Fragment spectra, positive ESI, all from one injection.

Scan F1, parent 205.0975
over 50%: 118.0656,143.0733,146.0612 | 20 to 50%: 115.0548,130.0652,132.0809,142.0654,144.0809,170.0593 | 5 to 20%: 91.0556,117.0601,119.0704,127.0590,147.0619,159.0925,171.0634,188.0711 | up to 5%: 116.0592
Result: Tryptophan, C11H12N2O2, [M+H]+, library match (level 2). SMILES NC(Cc1c[nH]c2ccccc12)C(=O)O. Compound class: Organoheterocyclic compounds / Indoles and derivatives. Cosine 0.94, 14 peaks. RT 2.1 min.
Annotated peaks: 91.0556 C7H7+ | 115.0548 C9H7+ (loss of C2H6N2O2) | 118.0656 C8H8N+ from *c1c[nH]c2ccccc12 | 130.0652 C9H8N+ indolylmethyl (quinolinium) | 132.0809 C9H10N+ from *Cc1c[nH]c2ccccc12 | 142.0654 C10H8N+ (loss of CH5NO2) | 144.0809 C10H10N+ (loss of CH3NO2) | 146.0612 C9H8NO+ (loss of C2H5NO) | 159.0925 C10H11N2+ tryptophan immonium | 170.0593 C11H8NO+ (loss of H2O + NH3) | 188.0711 C11H10NO2+ (loss of NH3)

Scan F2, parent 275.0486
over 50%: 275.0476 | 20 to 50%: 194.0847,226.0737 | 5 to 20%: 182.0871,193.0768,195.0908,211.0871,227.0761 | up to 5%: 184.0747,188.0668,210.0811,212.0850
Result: C13H10N2O3S, seen as [M+H]+. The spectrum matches Ensulizole, O=S(=O)(O)c1ccc2[nH]c(-c3ccccc3)nc2c1 (MSI level 2). Class: Organoheterocyclic compounds > Benzimidazoles. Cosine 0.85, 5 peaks. RT 2.9 min.
Annotated peaks: 193.0768 C13H9N2+ from *c1ccc2[nH]c(-c3ccccc3)nc2c1 | 195.0908 C13H11N2+ from *c1ccc2[nH]c(-c3ccccc3)nc2c1 | 211.0871 C13H11N2O+ (loss of O2S) | 275.0476 C13H11N2O3S+ precursor

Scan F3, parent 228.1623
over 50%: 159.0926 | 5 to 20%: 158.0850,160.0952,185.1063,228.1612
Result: No confident match or formula. RT 5.2 min.

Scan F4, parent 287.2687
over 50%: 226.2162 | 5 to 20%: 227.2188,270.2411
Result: C16H35N2O2+; most likely C16H34N2O2 as [M+H]+. No structure assigned. RT 6.0 min.
Possible structures for C16H34N2O2 [M+H]+ (probability): N-[2-(2-hydroxyethylamino)ethyl]dodecanamide, CCCCCCCCCCCC(=O)NCCNCCO (47%) | N-(2-aminoethyl)-N-(2-hydroxyethyl)dodecanamide, CCCCCCCCCCCC(=O)N(CCN)CCO (5%) | not listed (48%)
Annotated peaks: 226.2162 C14H28NO+ (loss of C2H7NO) | 270.2411 C16H32NO2+ (loss of NH3)

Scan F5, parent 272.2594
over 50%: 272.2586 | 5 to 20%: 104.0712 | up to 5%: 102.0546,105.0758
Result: The ion is C16H34NO2+. RT 6.4 min.
Possible structures for C16H33NO2 [M+H]+ (probability): 2-(Dodecyldimethylammonio)acetate, CCCCCCCCCCCC[N+](C)(C)CC(=O)[O-] (30%) | not listed (70%)
Annotated peaks: 102.0546 C4H8NO2+ | 104.0712 C4H10NO2+ | 272.2586 C16H34NO2+ precursor

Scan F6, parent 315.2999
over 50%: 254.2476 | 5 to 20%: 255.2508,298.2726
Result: C18H39N2O2+; most likely C18H38N2O2 as [M+H]+. No structure assigned. RT 6.8 min.
Possible structures for C18H38N2O2 [M+H]+ (probability): N-[2-(2-hydroxyethylamino)ethyl]tetradecanamide, CCCCCCCCCCCCCC(=O)NCCNCCO (30%) | N-(2-aminoethyl)-N-(2-hydroxyethyl)tetradecanamide, CCCCCCCCCCCCCC(=O)N(CCN)CCO (7%) | not listed (63%)
Annotated peaks: 254.2476 C16H32NO+ (loss of C2H7NO) | 298.2726 C18H36NO2+ (loss of NH3)

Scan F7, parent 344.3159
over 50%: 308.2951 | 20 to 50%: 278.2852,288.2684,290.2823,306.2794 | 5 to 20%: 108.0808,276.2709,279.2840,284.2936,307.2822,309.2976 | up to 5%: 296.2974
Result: C20H42NO3+; most likely C20H41NO3 as [M+H]+. No structure assigned. RT 7.1 min.
Annotated peaks: 108.0808 C7H10N+ | 276.2709 C19H34N+ (loss of CH8O3) | 278.2852 C19H36N+ (loss of CH6O3) | 284.2936 C18H38NO+ (loss of C2H4O2) | 290.2823 C20H36N+ (loss of 3 H2O) | 296.2974 C19H38NO+ (loss of CH4O2) | 308.2951 C20H38NO+ (loss of 2 H2O)

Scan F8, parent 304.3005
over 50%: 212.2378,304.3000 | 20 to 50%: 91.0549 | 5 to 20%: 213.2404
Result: Benzododecinium, CCCCCCCCCCCC[N+](C)(C)Cc1ccccc1 or a close isomer (C21H38N, [M]+). RT 7.6 min.
Possible structures for C21H38N [M]+ (probability): Benzododecinium, CCCCCCCCCCCC[N+](C)(C)Cc1ccccc1 (97%) | not listed (3%)
Annotated peaks: 91.0549 C7H7+ | 212.2378 C14H30N+ (loss of C7H8) | 304.3000 C21H38N+ precursor

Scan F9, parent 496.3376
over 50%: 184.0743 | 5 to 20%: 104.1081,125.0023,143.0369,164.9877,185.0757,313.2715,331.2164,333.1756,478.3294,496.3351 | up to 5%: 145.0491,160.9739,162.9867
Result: Fragments are those of a lysophosphatidylcholine. Mass fits LPC 16:0, C24H50NO7P, as [M+H]+. RT 7.7 min.
Annotated peaks: 104.1081 C5H14NO+ | 145.0491 C6H9O4+ | 313.2715 C19H37O3+ | 478.3294 C24H49NO6P+ (loss of H2O) | 496.3351 C24H51NO7P+ precursor

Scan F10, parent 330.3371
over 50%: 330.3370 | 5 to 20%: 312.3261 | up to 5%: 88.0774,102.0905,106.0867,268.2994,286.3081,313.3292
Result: The ion is C20H44NO2+. Class: Fatty Acyls. RT 7.8 min.
Annotated peaks: 268.2994 C18H38N+ (loss of C2H6O2) | 286.3081 C18H40NO+ (loss of C2H4O) | 312.3261 C20H42NO+ (loss of H2O) | 330.3370 C20H44NO2+ precursor

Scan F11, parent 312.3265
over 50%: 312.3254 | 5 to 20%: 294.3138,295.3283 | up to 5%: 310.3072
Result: The ion is C20H42NO+. May be an in-source fragment. RT 8.0 min.
Annotated peaks: 294.3138 C20H40N+ (loss of H2O) | 312.3254 C20H42NO+ precursor

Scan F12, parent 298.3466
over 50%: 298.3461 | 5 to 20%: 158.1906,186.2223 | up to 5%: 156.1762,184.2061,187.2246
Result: The ion is C20H44N+. Class: Organonitrogen compounds. RT 8.0 min.
Annotated peaks: 156.1762 C10H22N+ | 158.1906 C10H24N+ | 184.2061 C12H26N+ | 186.2223 C12H28N+ | 298.3461 C20H44N+ precursor

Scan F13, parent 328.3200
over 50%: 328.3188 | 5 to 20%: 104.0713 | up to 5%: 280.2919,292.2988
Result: The ion is C20H42NO2+. RT 8.1 min.
Annotated peaks: 104.0713 C4H10NO2+ | 292.2988 C20H38N+ (loss of 2 H2O) | 328.3188 C20H42NO2+ precursor

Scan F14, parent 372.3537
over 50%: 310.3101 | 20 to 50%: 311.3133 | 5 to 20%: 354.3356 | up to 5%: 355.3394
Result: Unassigned. RT 8.2 min.

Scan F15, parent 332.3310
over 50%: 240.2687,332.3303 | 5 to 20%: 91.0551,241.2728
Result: Benzyl-dimethyl-tetradecylammonium, CCCCCCCCCCCCCC[N+](C)(C)Cc1ccccc1 or a close isomer (C23H42N, [M]+). RT 8.4 min.
Possible structures for C23H42N [M]+ (probability): Benzyl-dimethyl-tetradecylammonium, CCCCCCCCCCCCCC[N+](C)(C)Cc1ccccc1 (97%) | not listed (3%)
Annotated peaks: 91.0551 C7H7+ | 240.2687 C16H34N+ (loss of C7H8) | 332.3303 C23H42N+ precursor

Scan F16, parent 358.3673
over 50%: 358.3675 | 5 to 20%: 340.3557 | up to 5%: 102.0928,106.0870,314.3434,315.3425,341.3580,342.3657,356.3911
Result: The ion is C22H48NO2+. RT 8.5 min.
Annotated peaks: 314.3434 C20H44NO+ (loss of C2H4O) | 340.3557 C22H46NO+ (loss of H2O) | 358.3675 C22H48NO2+ precursor

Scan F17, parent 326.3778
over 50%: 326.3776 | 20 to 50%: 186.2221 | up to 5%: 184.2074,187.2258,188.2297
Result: Didecyl-dimethylammonium, CCCCCCCCCC[N+](C)(C)CCCCCCCCCC or a close isomer (C22H48N, [M]+). Class: Organonitrogen compounds. RT 8.8 min.
Possible structures for C22H48N [M]+ (probability): Didecyl-dimethylammonium, CCCCCCCCCC[N+](C)(C)CCCCCCCCCC (96%) | not listed (4%)
Annotated peaks: 184.2074 C12H26N+ | 186.2221 C12H28N+ | 326.3776 C22H48N+ precursor

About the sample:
Source given for the study: Homo sapiens
MS platform: maXis
Material: child mattress dust
Health: no asthma
Dataset: Mattress Dust
